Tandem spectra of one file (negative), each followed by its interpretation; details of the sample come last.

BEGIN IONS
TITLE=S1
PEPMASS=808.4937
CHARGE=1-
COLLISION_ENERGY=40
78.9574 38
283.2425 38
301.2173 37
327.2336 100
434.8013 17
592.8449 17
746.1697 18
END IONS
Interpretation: C47H71NO8P-; most likely C47H72NO8P as [M-H]-. No structure assigned. Class: Glycerophospholipids. Estimated probability 0.98. tR 255 s.
Assigned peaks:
  283.2425 C21H31-
  301.2173 C20H29O2-
  327.2336 C22H31O2-

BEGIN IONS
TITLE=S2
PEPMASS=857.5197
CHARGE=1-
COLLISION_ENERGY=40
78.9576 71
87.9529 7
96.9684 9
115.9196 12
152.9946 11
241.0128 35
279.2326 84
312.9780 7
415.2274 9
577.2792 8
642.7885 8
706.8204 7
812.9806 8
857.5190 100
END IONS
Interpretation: Fragments are those of a phosphatidylinositol. Mass fits PI 18:2_18:2, C45H79O13P, as [M-H]-. tR 256 s.
Assigned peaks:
  279.2326 C18H31O2-
  415.2274 C28H31O3-
  577.2792 C27H46O11P-
  857.5190 C45H78O13P- precursor

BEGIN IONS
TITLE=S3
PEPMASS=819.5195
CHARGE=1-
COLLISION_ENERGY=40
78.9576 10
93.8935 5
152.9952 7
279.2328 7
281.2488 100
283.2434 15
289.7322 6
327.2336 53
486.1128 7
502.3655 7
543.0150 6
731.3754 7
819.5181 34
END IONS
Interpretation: Fragments are those of a phosphatidylglycerol (or its isomer BMP). Mass fits PG 18:1_22:6, C46H77O10P, as [M-H]-. tR 257 s.
Assigned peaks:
  152.9952 C3H6O5P-
  279.2328 C18H31O2-
  281.2488 C18H33O2-
  283.2434 C21H31-
  327.2336 C22H31O2-
  819.5181 C46H76O10P- precursor

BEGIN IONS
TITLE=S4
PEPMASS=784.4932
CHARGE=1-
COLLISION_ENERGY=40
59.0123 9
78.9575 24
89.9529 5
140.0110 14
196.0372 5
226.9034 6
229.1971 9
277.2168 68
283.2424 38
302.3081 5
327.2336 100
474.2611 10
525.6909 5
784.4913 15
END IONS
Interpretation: PE 18:3_22:6, C45H72NO8P, [M-H]-; phosphatidylethanolamine by its class-specific fragments. tR 263 s.
Assigned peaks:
  140.0110 C2H7NO4P-
  196.0372 C5H11NO5P-
  277.2168 C18H29O2-
  283.2424 C21H31-
  327.2336 C22H31O2-
  474.2611 C23H41NO7P-
  784.4913 C45H71NO8P- precursor

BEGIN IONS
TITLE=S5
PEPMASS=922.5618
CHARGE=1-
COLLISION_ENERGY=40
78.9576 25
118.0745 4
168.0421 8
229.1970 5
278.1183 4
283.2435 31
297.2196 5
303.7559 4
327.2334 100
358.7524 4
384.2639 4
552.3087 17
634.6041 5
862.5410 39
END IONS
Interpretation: Fragments are those of a phosphatidylcholine. Mass fits PC 22:6_22:6, C52H80NO8P, as [M+HCOO]-. tR 263 s.
Assigned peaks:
  168.0421 C4H11NO4P-
  278.1183 C18H16NO2-
  283.2435 C21H31-
  297.2196 C14H34O4P-
  327.2334 C22H31O2-
  552.3087 C29H47NO7P-
  862.5410 C51H77NO8P- (C2H4O2 lost)

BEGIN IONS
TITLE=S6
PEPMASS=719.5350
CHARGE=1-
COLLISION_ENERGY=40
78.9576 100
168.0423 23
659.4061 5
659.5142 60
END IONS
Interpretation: Fragments are those of a sphingomyelin. Mass fits SM 32:1;O2, C37H75N2O6P, as [M+HCOO]-. tR 270 s.
Assigned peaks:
  168.0423 C4H11NO4P-
  659.5142 C36H72N2O6P- (C2H4O2 lost)

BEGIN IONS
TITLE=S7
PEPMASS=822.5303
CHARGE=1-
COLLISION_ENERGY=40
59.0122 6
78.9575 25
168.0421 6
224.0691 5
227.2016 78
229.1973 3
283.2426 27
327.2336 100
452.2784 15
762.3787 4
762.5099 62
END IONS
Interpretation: Lipid: PC 14:0_22:6 (C44H76NO8P, [M+HCOO]-). tR 272 s.
Assigned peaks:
  168.0421 C4H11NO4P-
  224.0691 C7H15NO5P-
  227.2016 C14H27O2-
  283.2426 C21H31-
  327.2336 C22H31O2-
  452.2784 C21H43NO7P-

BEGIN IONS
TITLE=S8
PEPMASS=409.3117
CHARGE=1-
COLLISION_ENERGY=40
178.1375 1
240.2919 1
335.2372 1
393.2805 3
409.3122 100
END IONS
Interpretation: Ion formula C28H41O2-; adduct and structure open. Estimated probability 0.90. tR 273 s.
Ranked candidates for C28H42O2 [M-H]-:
  2,6-ditert-butyl-4-(3,5-ditert-butyl-4-hydroxyphenyl)phenol, CC(C)(C)c1cc(-c2cc(C(C)(C)C)c(O)c(C(C)(C)C)c2)cc(C(C)(C)C)c1O: 33%
  not listed: 67%
Assigned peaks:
  335.2372 C24H31O- (C4H10O lost)
  393.2805 C27H37O2- (CH4 lost)
  409.3122 C28H41O2- precursor

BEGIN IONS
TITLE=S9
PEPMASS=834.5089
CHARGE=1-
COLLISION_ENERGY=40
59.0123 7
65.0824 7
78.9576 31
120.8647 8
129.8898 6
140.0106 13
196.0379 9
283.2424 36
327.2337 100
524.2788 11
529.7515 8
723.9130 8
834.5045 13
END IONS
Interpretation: phosphatidylethanolamine; PE 22:6_22:6; C49H74NO8P; [M-H]-. tR 278 s.
Assigned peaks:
  140.0106 C6H4O4-•
  196.0379 C5H11NO5P-
  283.2424 C21H31-
  834.5045 C49H73NO8P- precursor

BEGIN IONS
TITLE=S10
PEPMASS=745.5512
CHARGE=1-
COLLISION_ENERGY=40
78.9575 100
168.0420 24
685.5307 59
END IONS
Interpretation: Fragments are those of a sphingomyelin. Mass fits SM 34:2;O2, C39H77N2O6P, as [M+HCOO]-. tR 279 s.
Assigned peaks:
  168.0420 C4H11NO4P-

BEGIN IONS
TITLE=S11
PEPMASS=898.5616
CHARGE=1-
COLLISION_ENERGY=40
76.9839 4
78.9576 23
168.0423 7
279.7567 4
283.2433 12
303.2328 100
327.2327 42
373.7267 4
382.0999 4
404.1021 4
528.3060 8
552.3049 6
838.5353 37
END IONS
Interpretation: Level 3: PC 20:4_22:6 | C50H80NO8P | [M+HCOO]-. tR 280 s.
Assigned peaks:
  168.0423 C4H11NO4P-
  283.2433 C21H31-
  303.2328 C20H31O2-
  327.2327 C22H31O2-

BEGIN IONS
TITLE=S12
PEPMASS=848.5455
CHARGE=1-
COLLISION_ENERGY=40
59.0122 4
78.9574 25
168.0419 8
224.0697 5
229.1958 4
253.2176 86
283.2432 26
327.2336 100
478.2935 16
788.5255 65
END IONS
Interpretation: PC 16:1_22:6, C46H78NO8P, [M+HCOO]-; phosphatidylcholine by its class-specific fragments. tR 282 s.
Assigned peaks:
  224.0697 C7H15NO5P-
  229.1958 C17H25-
  253.2176 C16H29O2-
  283.2432 C21H31-
  327.2336 C22H31O2-
  478.2935 C23H45NO7P-

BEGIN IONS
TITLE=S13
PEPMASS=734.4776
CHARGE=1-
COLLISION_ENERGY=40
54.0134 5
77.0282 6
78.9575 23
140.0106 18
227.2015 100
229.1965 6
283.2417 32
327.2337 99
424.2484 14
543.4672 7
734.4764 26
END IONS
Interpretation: phosphatidylethanolamine; PE 14:0_22:6; C41H70NO8P; [M-H]-. Chain lengths come from the fragments; sn-positions and double-bond positions are open. tR 288 s.
Assigned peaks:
  140.0106 C6H4O4-•
  227.2015 C14H27O2-
  229.1965 C17H25-
  424.2484 C26H34NO4-
  734.4764 C41H69NO8P- precursor

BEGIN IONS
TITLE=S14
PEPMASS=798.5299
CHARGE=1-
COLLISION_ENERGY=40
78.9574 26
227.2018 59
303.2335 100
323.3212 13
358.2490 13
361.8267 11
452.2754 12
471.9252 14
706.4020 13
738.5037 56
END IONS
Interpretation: Level 3: PC 14:0_20:4 | C42H76NO8P | [M+HCOO]-. tR 292 s.
Assigned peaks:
  227.2018 C14H27O2-
  303.2335 C20H31O2-

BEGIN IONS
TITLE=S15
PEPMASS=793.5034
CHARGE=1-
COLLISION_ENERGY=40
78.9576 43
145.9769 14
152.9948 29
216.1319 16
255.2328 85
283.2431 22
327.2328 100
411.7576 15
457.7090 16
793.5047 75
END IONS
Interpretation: [M-H]- of PG 16:0_22:6, C44H75O10P (rule-based lipid annotation). tR 292 s.
Assigned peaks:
  145.9769 C4H3O4P-•
  152.9948 C3H6O5P-
  255.2328 C16H31O2-
  283.2431 C21H31-
  327.2328 C22H31O2-
  793.5047 C44H74O10P- precursor

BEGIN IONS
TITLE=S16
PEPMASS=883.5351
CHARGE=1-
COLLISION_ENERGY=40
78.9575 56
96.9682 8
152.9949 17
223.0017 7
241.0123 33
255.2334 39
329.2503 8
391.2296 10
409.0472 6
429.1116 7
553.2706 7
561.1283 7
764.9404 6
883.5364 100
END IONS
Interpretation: phosphatidylinositol; PI 16:0_22:5; C47H81O13P; [M-H]-. Chain lengths come from the fragments; sn-positions and double-bond positions are open. tR 293 s.
Assigned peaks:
  152.9949 C3H6O5P-
  223.0017 C6H8O7P-
  241.0123 C6H10O8P-
  255.2334 C16H31O2-
  409.0472 C21H14O7P-
  883.5364 C47H80O13P- precursor

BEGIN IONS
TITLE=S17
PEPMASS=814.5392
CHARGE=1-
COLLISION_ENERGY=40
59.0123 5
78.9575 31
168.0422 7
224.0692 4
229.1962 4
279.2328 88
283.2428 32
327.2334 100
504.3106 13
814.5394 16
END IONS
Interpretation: C47H77NO8P-; most likely C47H78NO8P as [M-H]-. No structure assigned. Class: Glycerophospholipids. Estimated probability 0.99. tR 296 s.
Ranked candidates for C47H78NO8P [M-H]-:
  CCC=CCC=CCC=CCC=CCC=CCC=CCCC(=O)OC(COC(=O)CCCCCCCC=CCC=CCCCCC)COP(=O)(O)OCCN(C)C: 30%
  CCC=CCC=CCC=CCC=CCC=CCC=CCCC(=O)OCC(COP(=O)(O)OCCN(C)C)OC(=O)CCCCCCCC=CCC=CCCCCC: 29%
  CCC=CCC=CCC=CCC=CCC=CCCCC(=O)OCC(COP(=O)(O)OCCN(C)C)OC(=O)CCCCCCC=CCC=CCC=CCCCCC: 4%
  not listed: 37%
Assigned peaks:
  168.0422 C4H11NO4P-
  224.0692 C7H15NO5P-
  229.1962 C17H25-
  279.2328 C18H31O2-
  283.2428 C21H31-
  327.2334 C22H31O2-
  814.5394 C47H77NO8P- precursor

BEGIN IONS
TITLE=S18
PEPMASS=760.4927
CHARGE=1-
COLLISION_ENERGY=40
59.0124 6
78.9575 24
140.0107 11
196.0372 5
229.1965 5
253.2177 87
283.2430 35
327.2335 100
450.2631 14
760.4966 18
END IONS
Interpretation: phosphatidylethanolamine; PE 16:1_22:6; C43H72NO8P; [M-H]-. Double-bond positions are not determined. tR 299 s.
Assigned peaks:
  140.0107 C2H7NO4P-
  196.0372 C5H11NO5P-
  229.1965 C17H25-
  253.2177 C16H29O2-
  283.2430 C21H31-
  327.2335 C22H31O2-
  450.2631 C21H41NO7P-
  760.4966 C43H71NO8P- precursor

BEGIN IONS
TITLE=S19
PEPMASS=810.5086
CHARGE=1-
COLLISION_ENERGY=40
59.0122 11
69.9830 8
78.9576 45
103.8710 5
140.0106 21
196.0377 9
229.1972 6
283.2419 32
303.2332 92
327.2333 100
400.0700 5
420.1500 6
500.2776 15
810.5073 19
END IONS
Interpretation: Lipid: PE 20:4_22:6 (C47H74NO8P, [M-H]-). tR 300 s.
Assigned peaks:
  140.0106 C6H4O4-•
  196.0377 C5H11NO5P-
  303.2332 C20H31O2-
  327.2333 C22H31O2-
  500.2776 C25H43NO7P-
  810.5073 C47H73NO8P- precursor

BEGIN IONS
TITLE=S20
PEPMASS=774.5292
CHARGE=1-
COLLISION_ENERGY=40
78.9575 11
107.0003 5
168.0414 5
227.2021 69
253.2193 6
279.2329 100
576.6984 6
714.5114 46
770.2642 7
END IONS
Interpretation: Level 3: PC 14:0_18:2 | C40H76NO8P | [M+HCOO]-. tR 301 s.
Assigned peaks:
  227.2021 C14H27O2-
  279.2329 C18H31O2-

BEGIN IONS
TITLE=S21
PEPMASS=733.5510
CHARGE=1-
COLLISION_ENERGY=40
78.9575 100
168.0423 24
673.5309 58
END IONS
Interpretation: Fragments are those of a sphingomyelin. Mass fits SM 33:1;O2, C38H77N2O6P, as [M+HCOO]-. Only the total of carbons and double bonds is known. tR 306 s.
Assigned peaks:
  168.0423 C4H11NO4P-

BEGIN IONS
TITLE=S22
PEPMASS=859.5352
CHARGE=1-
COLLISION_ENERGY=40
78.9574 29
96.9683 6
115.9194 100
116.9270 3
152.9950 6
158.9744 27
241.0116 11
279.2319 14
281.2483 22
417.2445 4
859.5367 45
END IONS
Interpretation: Fragments are those of a phosphatidylinositol. Mass fits PI 18:1_18:2, C45H81O13P, as [M-H]-. Chain lengths come from the fragments; sn-positions and double-bond positions are open. tR 307 s.
Assigned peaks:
  152.9950 C3H6O5P-
  241.0116 C6H10O8P-
  279.2319 C18H31O2-
  281.2483 C18H33O2-
  859.5367 C45H80O13P- precursor

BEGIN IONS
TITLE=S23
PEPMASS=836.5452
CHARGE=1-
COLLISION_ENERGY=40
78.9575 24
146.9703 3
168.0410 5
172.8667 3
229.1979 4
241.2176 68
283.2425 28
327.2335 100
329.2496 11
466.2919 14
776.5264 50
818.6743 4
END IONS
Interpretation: Lipid: PC 15:0_22:6 (C45H78NO8P, [M+HCOO]-). tR 307 s.
Assigned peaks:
  241.2176 C15H29O2-
  283.2425 C21H31-
  327.2335 C22H31O2-
  466.2919 C26H42O7-•

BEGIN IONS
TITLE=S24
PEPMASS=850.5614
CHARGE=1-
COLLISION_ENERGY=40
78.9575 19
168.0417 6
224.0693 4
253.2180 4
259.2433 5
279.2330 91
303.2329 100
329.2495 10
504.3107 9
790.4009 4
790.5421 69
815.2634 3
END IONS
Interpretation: phosphatidylcholine; PC 18:2_20:4; C46H80NO8P; [M+HCOO]-. Double-bond positions are not determined. tR 314 s.
Assigned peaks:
  259.2433 C19H31-
  279.2330 C18H31O2-
  303.2329 C20H31O2-

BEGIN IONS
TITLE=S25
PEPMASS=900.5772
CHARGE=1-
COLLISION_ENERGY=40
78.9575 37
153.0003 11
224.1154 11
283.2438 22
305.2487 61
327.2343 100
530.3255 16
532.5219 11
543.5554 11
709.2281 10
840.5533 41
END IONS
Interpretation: Lipid: PC 20:3_22:6 (C50H82NO8P, [M+HCOO]-). tR 317 s.
Assigned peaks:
  283.2438 C21H31-
  305.2487 C20H33O2-
  530.3255 C27H49NO7P-
  840.5533 C49H79NO8P- (C2H4O2 lost)

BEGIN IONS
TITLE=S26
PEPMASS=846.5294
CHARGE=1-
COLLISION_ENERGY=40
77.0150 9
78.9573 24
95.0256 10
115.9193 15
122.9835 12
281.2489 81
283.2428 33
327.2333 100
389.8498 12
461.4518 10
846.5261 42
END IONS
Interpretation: Ion formula C45H78NNaO10P-; adduct and structure open. Another ion of the same compound would help confirm this. Estimated probability 0.92. tR 317 s.
Assigned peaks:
  281.2489 C18H33O2-
  283.2428 C21H31-
  327.2333 C22H31O2-
  846.5261 C45H78NNaO10P- precursor

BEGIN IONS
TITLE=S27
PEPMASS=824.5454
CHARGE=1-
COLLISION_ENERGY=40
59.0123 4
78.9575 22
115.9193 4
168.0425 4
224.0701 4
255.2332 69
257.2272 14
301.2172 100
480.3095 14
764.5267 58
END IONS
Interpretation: [M+HCOO]- of PC 16:0_20:5, C44H78NO8P (rule-based lipid annotation). tR 319 s.
Assigned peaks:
  168.0425 C4H11NO4P-
  255.2332 C16H31O2-
  257.2272 C19H29-
  301.2172 C20H29O2-
  480.3095 C23H47NO7P-

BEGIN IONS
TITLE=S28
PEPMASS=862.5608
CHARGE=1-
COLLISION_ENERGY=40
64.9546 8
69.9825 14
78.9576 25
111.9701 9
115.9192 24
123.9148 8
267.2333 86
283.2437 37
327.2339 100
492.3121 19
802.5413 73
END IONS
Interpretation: Level 3: PC 17:1_22:6 | C47H80NO8P | [M+HCOO]-. tR 320 s.
Assigned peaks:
  267.2333 C17H31O2-
  283.2437 C21H31-
  492.3121 C31H42NO4-

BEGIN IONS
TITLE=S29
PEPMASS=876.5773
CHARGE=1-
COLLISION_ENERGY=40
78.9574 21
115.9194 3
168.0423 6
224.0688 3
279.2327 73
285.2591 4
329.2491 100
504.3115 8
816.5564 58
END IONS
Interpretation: [M+HCOO]- of PC 18:2_22:5, C48H82NO8P (rule-based lipid annotation). tR 322 s.
Assigned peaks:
  168.0423 C4H11NO4P-
  279.2327 C18H31O2-
  329.2491 C22H33O2-
  816.5564 C47H79NO8P- (C2H4O2 lost)

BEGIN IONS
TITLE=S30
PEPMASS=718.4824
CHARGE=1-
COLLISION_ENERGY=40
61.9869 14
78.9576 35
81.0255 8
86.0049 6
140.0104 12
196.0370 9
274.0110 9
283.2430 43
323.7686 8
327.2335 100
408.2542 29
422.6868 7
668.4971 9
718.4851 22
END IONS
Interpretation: Ion formula C41H69NO7P-; adduct and structure open. Class: Glycerophospholipids. Estimated probability 0.99. tR 325 s.
Assigned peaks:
  140.0104 C6H4O4-•
  196.0370 C5H11NO5P-
  274.0110 C9H9NO7P-
  283.2430 C21H31-
  327.2335 C22H31O2-
  408.2542 C26H34NO3-
  718.4851 C41H69NO7P- precursor

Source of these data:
Species: Mus musculus
Acquired on: Thermo Q Exactive Plus Orbitrap
Time: 8 weeks post-surgery
Method: negative ion mode, reversed phase C18
Material: heart
Genotype: hepatocyte-specific Fgf21 knockout (Alb-Cre)
Treatment: transverse aortic constriction
Sample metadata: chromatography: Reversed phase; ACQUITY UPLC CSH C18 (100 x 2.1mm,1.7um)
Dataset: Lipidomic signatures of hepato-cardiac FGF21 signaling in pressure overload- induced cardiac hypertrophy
